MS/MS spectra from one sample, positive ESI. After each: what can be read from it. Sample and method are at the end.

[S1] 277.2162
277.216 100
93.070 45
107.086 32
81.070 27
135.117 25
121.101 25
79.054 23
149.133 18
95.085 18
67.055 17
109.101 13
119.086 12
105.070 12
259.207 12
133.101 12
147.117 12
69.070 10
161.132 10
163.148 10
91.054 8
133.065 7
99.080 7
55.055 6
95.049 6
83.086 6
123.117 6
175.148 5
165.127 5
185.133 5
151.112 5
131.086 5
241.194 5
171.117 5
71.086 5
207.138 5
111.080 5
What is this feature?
Composition C18H29O2+; not identified further. (p = 1.00). RT 332 s.
Peak assignments: 55.055: C4H7+; 67.055: C5H7+; 69.070: C5H9+; 71.086: C5H11+; 79.054: C6H7+; 81.070: C6H9+; 83.086: C6H11+; 91.054: C7H7+; 93.070: C7H9+; 95.049: C6H7O+; 95.085: C7H11+; 99.080: C6H11O+; 105.070: C8H9+; 107.086: C8H11+; 109.101: C8H13+; 111.080: C7H11O+; 119.086: C9H11+; 123.117: C9H15+; 131.086: C10H11+; 133.065: C9H9O+; 133.101: C10H13+; 135.117: C10H15+; 147.117: C11H15+; 149.133: C11H17+; 151.112: C10H15O+; 161.132: C12H17+; 163.148: C12H19+; 165.127: C11H17O+; 175.148: C13H19+; 207.138: C13H19O2+ loss of C5H10; 241.194: C18H25+ loss of 2 H2O; 277.216: precursor

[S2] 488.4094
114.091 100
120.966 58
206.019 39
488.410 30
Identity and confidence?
Not annotated. RT 323 s.

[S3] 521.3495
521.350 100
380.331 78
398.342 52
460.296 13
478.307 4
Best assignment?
Unknown. RT 216 s.

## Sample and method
Source given for the study: environmental samples
Mass spectrometer: Q Exactive
Preparation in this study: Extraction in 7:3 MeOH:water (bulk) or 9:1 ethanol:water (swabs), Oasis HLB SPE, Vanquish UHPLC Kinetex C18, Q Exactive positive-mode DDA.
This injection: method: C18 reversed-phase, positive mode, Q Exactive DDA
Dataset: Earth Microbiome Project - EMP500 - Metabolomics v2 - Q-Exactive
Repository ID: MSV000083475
